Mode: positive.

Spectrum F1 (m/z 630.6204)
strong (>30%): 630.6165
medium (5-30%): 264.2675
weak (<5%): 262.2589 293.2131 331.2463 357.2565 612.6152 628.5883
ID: Ion C40H81NNaO2+, likely [M+Na]+ of C40H81NO2; structure open. Likely class: Fatty Acyls. This ion alone may not settle the call. Estimated probability 0.93. It comes off at 9.0 min.

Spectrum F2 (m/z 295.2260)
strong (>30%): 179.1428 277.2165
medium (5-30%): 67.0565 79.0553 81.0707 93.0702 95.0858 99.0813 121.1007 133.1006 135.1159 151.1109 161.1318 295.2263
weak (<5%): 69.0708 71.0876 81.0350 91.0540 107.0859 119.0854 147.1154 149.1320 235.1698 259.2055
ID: Composition C18H31O3+; not identified further. Estimated probability 1.00. It comes off at 9.4 min.
Peak formulas, by exact mass: 295.2263: C18H31O3+ precursor; 277.2165: C18H29O2+ loss of H2O; 259.2055: C18H27O+ loss of 2 H2O; 179.1428: C12H19O+ loss of C6H12O2; 161.1318: C12H17+ loss of C6H14O3; 151.1109: C10H15O+ loss of C8H16O2; 135.1159: C10H15+ loss of C8H16O3; 133.1006: C10H13+ loss of C8H18O3; 121.1007: C9H13+ loss of C9H18O3; 119.0854: C9H11+ loss of C9H20O3; 107.0859: C8H11+ loss of C10H20O3; 99.0813: C6H11O+ loss of C12H20O2; 95.0858: C7H11+; 93.0702: C7H9+; 91.0540: C7H7+; 81.0707: C6H9+; 79.0553: C6H7+

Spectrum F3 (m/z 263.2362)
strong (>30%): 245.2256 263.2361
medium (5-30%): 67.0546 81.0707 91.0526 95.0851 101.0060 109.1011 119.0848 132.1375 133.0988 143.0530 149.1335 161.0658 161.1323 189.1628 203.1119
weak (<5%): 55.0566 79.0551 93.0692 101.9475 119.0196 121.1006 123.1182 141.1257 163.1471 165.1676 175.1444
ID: Composition C18H31O+; not identified further. Estimated probability 1.00. It comes off at 9.9 min.
Peak formulas, by exact mass: 263.2361: C18H31O+ precursor; 245.2256: C18H29+ loss of H2O; 189.1628: C14H21+ loss of C4H10O; 163.1471: C12H19+ loss of C6H12O; 161.1323: C12H17+ loss of C6H14O; 149.1335: C11H17+ loss of C7H14O; 121.1006: C9H13+ loss of C9H18O; 119.0848: C9H11+ loss of C9H20O; 109.1011: C8H13+ loss of C10H18O; 95.0851: C7H11+ loss of C11H20O; 93.0692: C7H9+ loss of C11H22O; 81.0707: C6H9+ loss of C12H22O; 79.0551: C6H7+ loss of C12H24O; 67.0546: C5H7+ loss of C13H24O

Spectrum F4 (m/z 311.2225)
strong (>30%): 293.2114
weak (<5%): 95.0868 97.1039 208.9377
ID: Ion C18H31O4+, likely [M+H]+ of C18H30O4; structure open. Estimated probability 0.96. It comes off at 8.8 min.
Peak formulas, by exact mass: 293.2114: C18H29O3+ loss of H2O

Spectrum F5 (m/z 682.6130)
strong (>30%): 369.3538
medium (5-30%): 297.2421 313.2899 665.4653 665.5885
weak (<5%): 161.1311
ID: Lipid CE 18:2;O (C45H76O3, [M+NH4]+); chains and positions are not fixed. Estimated probability 0.96. It comes off at 9.7 min.
Peak formulas, by exact mass: 665.5885: C45H77O3+ loss of NH3; 369.3538: C27H45+; 313.2899: C23H37+; 297.2421: C18H33O3+

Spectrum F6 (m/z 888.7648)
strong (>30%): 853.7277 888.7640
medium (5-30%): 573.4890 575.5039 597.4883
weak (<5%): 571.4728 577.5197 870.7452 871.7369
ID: Ion C55H102NO7+, likely [M+NH4]+ of C55H98O7; structure open. Likely class: Glycerolipids. Estimated probability 0.99. It comes off at 9.1 min.
Peak formulas, by exact mass: 888.7640: C55H102NO7+ precursor; 853.7277: C55H97O6+ loss of H2O + NH3; 577.5197: C37H69O4+; 575.5039: C37H67O4+; 573.4890: C37H65O4+

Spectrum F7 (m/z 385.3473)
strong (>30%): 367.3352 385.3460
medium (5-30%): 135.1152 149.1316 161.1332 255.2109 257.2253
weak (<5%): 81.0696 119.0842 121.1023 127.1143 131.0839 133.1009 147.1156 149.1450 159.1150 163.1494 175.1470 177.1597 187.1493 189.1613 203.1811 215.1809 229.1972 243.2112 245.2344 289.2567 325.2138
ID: Composition C27H45O+; not identified further. Likely class: Steroids and steroid derivatives. Estimated probability 1.00. It comes off at 8.9 min.
Peak formulas, by exact mass: 385.3460: C27H45O+ precursor; 367.3352: C27H43+ loss of H2O; 257.2253: C19H29+ loss of C8H16O; 255.2109: C19H27+ loss of C8H18O; 243.2112: C18H27+ loss of C9H18O; 215.1809: C16H23+ loss of C11H22O; 187.1493: C14H19+ loss of C13H26O; 175.1470: C13H19+; 163.1494: C12H19+; 161.1332: C12H17+; 149.1316: C11H17+; 147.1156: C11H15+; 133.1009: C10H13+; 121.1023: C9H13+; 119.0842: C9H11+; 81.0696: C6H9+

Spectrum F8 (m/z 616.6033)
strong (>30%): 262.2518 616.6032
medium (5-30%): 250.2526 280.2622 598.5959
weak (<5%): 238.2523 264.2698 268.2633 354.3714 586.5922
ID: Composition C41H78NO2+; not identified further. Likely class: Fatty Acyls. Estimated probability 0.99. It comes off at 8.3 min.
Peak formulas, by exact mass: 616.6032: C41H78NO2+ precursor; 598.5959: C41H76NO+ loss of H2O; 586.5922: C40H76NO+ loss of CH2O; 280.2622: C18H34NO+; 268.2633: C17H34NO+; 264.2698: C18H34N+; 262.2518: C18H32N+; 250.2526: C17H32N+

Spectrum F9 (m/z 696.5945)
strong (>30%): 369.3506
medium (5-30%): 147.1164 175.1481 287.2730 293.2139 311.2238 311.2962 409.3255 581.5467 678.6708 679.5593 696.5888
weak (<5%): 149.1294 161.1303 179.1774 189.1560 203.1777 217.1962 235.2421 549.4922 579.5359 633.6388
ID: Ion C45H78NO4+, likely [M+NH4]+ of C45H74O4; structure open. Likely class: Steroids and steroid derivatives. Estimated probability 0.94. It comes off at 8.8 min.
Peak formulas, by exact mass: 696.5888: C45H78NO4+ precursor; 581.5467: C37H73O4+ loss of C8H5N; 579.5359: C37H71O4+ loss of C8H7N; 369.3506: C27H45+; 311.2962: C20H39O2+; 293.2139: C21H27N+•; 287.2730: C21H35+; 217.1962: C16H25+; 175.1481: C13H19+; 147.1164: C11H15+

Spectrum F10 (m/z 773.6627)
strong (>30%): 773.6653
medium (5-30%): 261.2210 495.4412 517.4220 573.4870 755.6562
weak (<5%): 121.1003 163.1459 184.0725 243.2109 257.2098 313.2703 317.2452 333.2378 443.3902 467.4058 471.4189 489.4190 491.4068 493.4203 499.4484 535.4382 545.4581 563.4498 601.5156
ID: Ion C49H89O6+, likely [M+H]+ of C49H88O6; structure open. Estimated probability 0.99. It comes off at 9.7 min.
Peak formulas, by exact mass: 773.6653: C49H89O6+ precursor; 755.6562: C49H87O5+ loss of H2O; 601.5156: C39H69O4+ loss of C10H20O2; 573.4870: C37H65O4+; 545.4581: C35H61O4+; 517.4220: C33H57O4+; 499.4484: C34H59O2+; 495.4412: C31H59O4+; 491.4068: C31H55O4+; 471.4189: C32H55O2+; 467.4058: C29H55O4+; 443.3902: C30H51O2+; 317.2452: C21H33O2+; 261.2210: C18H29O+; 257.2098: C15H29O3+; 243.2109: C18H27+; 184.0725: C9H12O4+•

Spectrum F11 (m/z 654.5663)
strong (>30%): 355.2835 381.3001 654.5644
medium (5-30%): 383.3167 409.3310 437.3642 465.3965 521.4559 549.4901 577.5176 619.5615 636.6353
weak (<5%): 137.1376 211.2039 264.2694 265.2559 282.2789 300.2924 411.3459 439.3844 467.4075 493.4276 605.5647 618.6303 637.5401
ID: Composition C39H76NO6+; not identified further. Likely class: Glycerolipids. Estimated probability 0.99. It comes off at 8.4 min.
Peak formulas, by exact mass: 654.5644: C39H76NO6+ precursor; 637.5401: C39H73O6+ loss of NH3; 577.5176: C37H69O4+ loss of C2H7NO2; 521.4559: C33H61O4+ loss of C6H15NO2; 493.4276: C31H57O4+ loss of C8H19NO2; 467.4075: C29H55O4+ loss of C10H21NO2; 465.3965: C29H53O4+ loss of C10H23NO2; 437.3642: C27H49O4+; 411.3459: C25H47O4+; 409.3310: C25H45O4+; 383.3167: C23H43O4+; 381.3001: C23H41O4+; 355.2835: C21H39O4+; 282.2789: C18H36NO+

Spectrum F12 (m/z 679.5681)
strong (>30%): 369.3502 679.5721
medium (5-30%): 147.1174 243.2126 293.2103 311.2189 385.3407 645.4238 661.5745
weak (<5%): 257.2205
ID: No confident match or formula. It comes off at 8.8 min.

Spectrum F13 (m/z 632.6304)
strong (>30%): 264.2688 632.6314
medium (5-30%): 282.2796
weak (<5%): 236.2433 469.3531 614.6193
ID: Ion C42H82NO2+, likely [M+H-H2O]+ of C42H83NO3; structure open. Likely class: Sphingolipids. Estimated probability 0.97. It comes off at 8.2 min.
Peak formulas, by exact mass: 632.6314: C42H82NO2+ precursor; 614.6193: C42H80NO+ loss of H2O; 282.2796: C18H36NO+; 264.2688: C18H34N+

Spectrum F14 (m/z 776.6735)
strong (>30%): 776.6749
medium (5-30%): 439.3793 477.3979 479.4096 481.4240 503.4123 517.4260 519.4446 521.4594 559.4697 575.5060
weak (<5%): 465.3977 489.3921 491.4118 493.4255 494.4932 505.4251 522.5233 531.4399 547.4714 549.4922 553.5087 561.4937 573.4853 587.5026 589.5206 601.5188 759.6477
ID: Composition C48H90NO6+; not identified further. Estimated probability 0.99. It comes off at 9.5 min.
Peak formulas, by exact mass: 776.6749: C48H90NO6+ precursor; 759.6477: C48H87O6+ loss of NH3; 601.5188: C39H69O4+ loss of C9H21NO2; 589.5206: C38H69O4+ loss of C10H21NO2; 587.5026: C38H67O4+ loss of C10H23NO2; 575.5060: C37H67O4+; 573.4853: C37H65O4+; 559.4697: C36H63O4+; 547.4714: C35H63O4+; 531.4399: C34H59O4+; 522.5233: C34H68NO2+; 521.4594: C33H61O4+; 519.4446: C33H59O4+; 517.4260: C33H57O4+; 505.4251: C32H57O4+; 503.4123: C32H55O4+; 494.4932: C32H64NO2+; 493.4255: C31H57O4+; 491.4118: C31H55O4+; 489.3921: C31H53O4+; 481.4240: C30H57O4+; 479.4096: C30H55O4+; 439.3793: C27H51O4+

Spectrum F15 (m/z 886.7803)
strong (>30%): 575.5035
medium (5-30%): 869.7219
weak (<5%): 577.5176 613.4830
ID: Ion C56H104NO6+, likely [M+NH4]+ of C56H100O6; structure open. Likely class: Glycerolipids. Estimated probability 0.99. It comes off at 9.7 min.
Peak formulas, by exact mass: 577.5176: C37H69O4+; 575.5035: C37H67O4+

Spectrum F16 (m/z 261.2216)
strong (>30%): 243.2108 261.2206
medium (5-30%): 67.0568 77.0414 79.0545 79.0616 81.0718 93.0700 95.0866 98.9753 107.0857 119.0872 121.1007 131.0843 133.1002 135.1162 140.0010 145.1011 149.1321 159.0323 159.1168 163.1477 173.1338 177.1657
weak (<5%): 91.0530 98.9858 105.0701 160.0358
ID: Composition C18H29O+; not identified further. Likely class: Fatty Acyls. Estimated probability 1.00. It comes off at 9.3 min.
Peak formulas, by exact mass: 261.2206: C18H29O+ precursor; 243.2108: C18H27+ loss of H2O; 173.1338: C13H17+ loss of C5H12O; 163.1477: C12H19+ loss of C6H10O; 159.1168: C12H15+ loss of C6H14O; 149.1321: C11H17+ loss of C7H12O; 145.1011: C11H13+ loss of C7H16O; 135.1162: C10H15+ loss of C8H14O; 133.1002: C10H13+ loss of C8H16O; 131.0843: C10H11+ loss of C8H18O; 121.1007: C9H13+ loss of C9H16O; 107.0857: C8H11+ loss of C10H18O; 105.0701: C8H9+ loss of C10H20O; 95.0866: C7H11+ loss of C11H18O; 93.0700: C7H9+ loss of C11H20O; 91.0530: C7H7+ loss of C11H22O; 79.0545: C6H7+ loss of C12H22O

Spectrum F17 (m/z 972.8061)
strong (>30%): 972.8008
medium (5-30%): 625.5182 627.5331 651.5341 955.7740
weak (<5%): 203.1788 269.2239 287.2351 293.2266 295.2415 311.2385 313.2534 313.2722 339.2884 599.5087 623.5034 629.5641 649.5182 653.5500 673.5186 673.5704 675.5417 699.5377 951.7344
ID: Lipid: TG 60:10 (C63H102O6, [M+NH4]+). Sum composition; the individual chains are not resolved. It comes off at 10.2 min.
Peak formulas, by exact mass: 972.8008: C63H106NO6+ precursor; 955.7740: C63H103O6+ loss of NH3; 699.5377: C47H71O4+; 673.5186: C45H69O4+; 653.5500: C43H73O4+; 651.5341: C43H71O4+; 649.5182: C43H69O4+; 629.5641: C45H73O+; 627.5331: C41H71O4+; 625.5182: C41H69O4+; 623.5034: C41H67O4+; 339.2884: C21H39O3+; 313.2722: C19H37O3+; 313.2534: C22H33O+; 311.2385: C22H31O+; 295.2415: C22H31+; 293.2266: C22H29+; 287.2351: C20H31O+; 203.1788: C15H23+

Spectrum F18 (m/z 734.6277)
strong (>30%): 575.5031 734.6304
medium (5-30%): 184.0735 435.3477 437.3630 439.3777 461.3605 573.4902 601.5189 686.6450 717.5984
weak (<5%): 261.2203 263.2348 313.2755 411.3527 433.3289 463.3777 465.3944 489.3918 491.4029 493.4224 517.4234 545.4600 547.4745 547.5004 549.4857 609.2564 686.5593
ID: Composition C45H84NO6+; not identified further. Likely class: Glycerolipids. Estimated probability 0.98. It comes off at 9.0 min.
Peak formulas, by exact mass: 734.6304: C45H84NO6+ precursor; 717.5984: C45H81O6+ loss of NH3; 601.5189: C39H69O4+ loss of C6H15NO2; 575.5031: C37H67O4+ loss of C8H17NO2; 573.4902: C37H65O4+ loss of C8H19NO2; 549.4857: C35H65O4+ loss of C10H19NO2; 547.4745: C35H63O4+ loss of C10H21NO2; 545.4600: C35H61O4+ loss of C10H23NO2; 517.4234: C33H57O4+; 493.4224: C31H57O4+; 489.3918: C31H53O4+; 465.3944: C29H53O4+; 463.3777: C29H51O4+; 461.3605: C29H49O4+; 439.3777: C27H51O4+; 437.3630: C27H49O4+; 435.3477: C27H47O4+; 433.3289: C27H45O4+; 313.2755: C19H37O3+; 263.2348: C18H31O+; 261.2203: C18H29O+; 184.0735: C9H12O4+•

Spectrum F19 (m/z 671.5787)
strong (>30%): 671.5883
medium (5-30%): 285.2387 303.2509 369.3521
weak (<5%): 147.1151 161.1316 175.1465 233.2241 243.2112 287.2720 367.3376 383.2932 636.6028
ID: No annotation. It comes off at 9.3 min.

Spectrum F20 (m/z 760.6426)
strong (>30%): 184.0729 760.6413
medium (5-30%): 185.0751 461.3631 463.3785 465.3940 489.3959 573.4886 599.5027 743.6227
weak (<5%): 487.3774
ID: triacylglycerol; TG 44:4; C47H82O6; [M+NH4]+. It comes off at 9.1 min.
Peak formulas, by exact mass: 760.6413: C47H86NO6+ precursor; 743.6227: C47H83O6+ loss of NH3; 599.5027: C39H67O4+ loss of C8H19NO2; 573.4886: C37H65O4+ loss of C10H21NO2; 489.3959: C31H53O4+; 465.3940: C29H53O4+; 463.3785: C29H51O4+; 461.3631: C29H49O4+

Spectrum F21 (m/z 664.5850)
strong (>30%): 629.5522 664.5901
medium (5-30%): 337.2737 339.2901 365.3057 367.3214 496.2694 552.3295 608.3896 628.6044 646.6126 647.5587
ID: Ion C41H78NO5+, likely [M+NH4]+ of C41H74O5; structure open. Estimated probability 0.97. It comes off at 8.2 min.
Peak formulas, by exact mass: 664.5901: C41H78NO5+ precursor; 647.5587: C41H75O5+ loss of NH3; 629.5522: C41H73O4+ loss of H2O + NH3; 367.3214: C23H43O3+; 365.3057: C23H41O3+; 339.2901: C21H39O3+; 337.2737: C21H37O3+

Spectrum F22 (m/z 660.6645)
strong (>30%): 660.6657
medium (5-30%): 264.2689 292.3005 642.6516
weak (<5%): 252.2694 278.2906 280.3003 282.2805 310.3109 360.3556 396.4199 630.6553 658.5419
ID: Composition C44H86NO2+; not identified further. Likely class: Sphingolipids. Estimated probability 1.00. It comes off at 9.3 min.
Peak formulas, by exact mass: 660.6657: C44H86NO2+ precursor; 642.6516: C44H84NO+ loss of H2O; 630.6553: C43H84NO+ loss of CH2O; 396.4199: C26H54NO+; 310.3109: C20H40NO+; 292.3005: C20H38N+; 282.2805: C18H36NO+; 280.3003: C19H38N+; 264.2689: C18H34N+; 252.2694: C17H34N+

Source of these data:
Preparation in this study: Serum lipid extraction.
Study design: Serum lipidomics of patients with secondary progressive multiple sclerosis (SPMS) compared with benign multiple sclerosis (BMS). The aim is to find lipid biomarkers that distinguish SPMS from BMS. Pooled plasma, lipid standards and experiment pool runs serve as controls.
This injection: run type: pooled QC; method: LC-QTOF positive mode
Title: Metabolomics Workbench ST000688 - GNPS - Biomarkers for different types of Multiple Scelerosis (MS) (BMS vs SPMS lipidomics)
